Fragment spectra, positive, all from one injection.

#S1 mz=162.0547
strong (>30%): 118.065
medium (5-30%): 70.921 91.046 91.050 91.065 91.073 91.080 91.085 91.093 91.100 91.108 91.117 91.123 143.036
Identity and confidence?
Likely formula C9H7NO2 ([M+H]+, ion C9H8NO2+). RT 324 s.
Annotated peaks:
  118.065 C8H8N+ (loss of CO2)
Structure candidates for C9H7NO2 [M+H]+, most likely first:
  Indole-3-carboxylic acid, O=C(O)c1c[nH]c2ccccc12: 0.30
  Indole-5-carboxylic acid, O=C(O)c1ccc2[nH]ccc2c1: 0.03
  not listed: 0.67

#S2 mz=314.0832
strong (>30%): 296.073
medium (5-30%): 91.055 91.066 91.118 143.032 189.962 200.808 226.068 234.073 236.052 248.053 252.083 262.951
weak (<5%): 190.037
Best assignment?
Likely formula C11H17NO8 ([M+Na]+, ion C11H17NNaO8+). RT 61 s.
Annotated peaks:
  91.055 C7H7+
  226.068 C8H13NNaO5+ (loss of C3H4O3)
  234.073 C10H13NNaO4+ (loss of CH4O4)
  236.052 C9H11NNaO5+ (loss of C2H6O3)
  252.083 C10H15NNaO5+ (loss of CH2O3)
  296.073 C11H15NNaO7+ (loss of H2O)
Structure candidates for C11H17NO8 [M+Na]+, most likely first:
  5-N-Acetyl-2-deoxy-2,3-didehydro-neuraminic acid, CC(=O)NC1C(O)C=C(C(=O)O)OC1C(O)C(O)CO: 0.44
  CC(=O)NC1C2CC(O)(OC1C(O)C(O)CO)C(=O)O2: 0.07
  CC(=O)NC(C1C=C(O)C(=O)O1)C(O)C(O)C(O)CO: 0.06
  CC(=O)NC1C(O)CC2(OC2=O)OC1C(O)C(O)CO: 0.05
  not listed: 0.38

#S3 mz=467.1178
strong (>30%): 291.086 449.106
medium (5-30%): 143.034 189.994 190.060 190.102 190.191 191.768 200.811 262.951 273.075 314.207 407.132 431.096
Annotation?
The ion is C21H23O12+. RT 284 s.
Annotated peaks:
  273.075 C15H13O5+ (loss of C6H10O7)
  291.086 C15H15O6+ (loss of C6H8O6)
  431.096 C21H19O10+ (loss of 2 H2O)
  449.106 C21H21O11+ (loss of H2O)

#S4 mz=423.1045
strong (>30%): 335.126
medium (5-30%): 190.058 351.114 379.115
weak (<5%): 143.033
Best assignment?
The ion is C21H20NaO8+. RT 286 s.
Annotated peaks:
  335.126 C19H20NaO4+ (loss of C2O4)
  379.115 C20H20NaO6+ (loss of CO2)

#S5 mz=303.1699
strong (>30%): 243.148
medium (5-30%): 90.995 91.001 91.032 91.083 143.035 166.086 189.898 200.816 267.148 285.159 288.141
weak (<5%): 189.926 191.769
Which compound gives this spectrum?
Likely formula C17H22N2O3 ([M+H]+, ion C17H23N2O3+). RT 530 s.
Annotated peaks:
  166.086 C9H12NO2+ (loss of C8H11NO)
  243.148 C15H19N2O+ (loss of C2H4O2)
  267.148 C17H19N2O+ (loss of 2 H2O)
  285.159 C17H21N2O2+ (loss of H2O)

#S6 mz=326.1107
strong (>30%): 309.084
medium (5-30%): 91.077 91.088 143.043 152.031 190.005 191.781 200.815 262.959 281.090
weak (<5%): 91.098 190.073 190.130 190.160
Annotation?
Likely formula C15H17N3O4 ([M+Na]+, ion C15H17N3NaO4+). This ion alone may not settle the call. RT 312 s.
Annotated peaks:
  152.031 C5H7NNaO3+ (loss of C10H10N2O)
  281.090 C14H14N2NaO3+ (loss of CH3NO)
  309.084 C15H14N2NaO4+ (loss of NH3)

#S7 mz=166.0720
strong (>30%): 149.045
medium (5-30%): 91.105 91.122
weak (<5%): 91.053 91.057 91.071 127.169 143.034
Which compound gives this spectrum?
Likely formula C6H7N5O ([M+H]+, ion C6H8N5O+). RT 112 s.
Annotated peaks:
  149.045 C6H5N4O+ (loss of NH3)
Structure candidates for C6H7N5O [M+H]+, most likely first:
  O6-MeG, COc1nc(N)nc2nc[nH]c12: 0.44
  not listed: 0.56

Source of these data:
Source: Homo sapiens
Acquired on: LTQ Orbitrap
Study design: Postprandial urine metabolomics in a randomized, single-blinded, two-arm trial of bilberry (Vaccinium myrtillus) and blueberry (Vaccinium corymbosum) supplements. Urine was collected at baseline and several times after intake to follow metabolite kinetics. The data were used to test feature-based molecular networking with nutrition-specific spectral libraries.
Run details: material: urine; method: positive ionization, DDA, LTQ Orbitrap; time: 60 min; treatment: bilberry (Vaccinium myrtillus) supplement
Study: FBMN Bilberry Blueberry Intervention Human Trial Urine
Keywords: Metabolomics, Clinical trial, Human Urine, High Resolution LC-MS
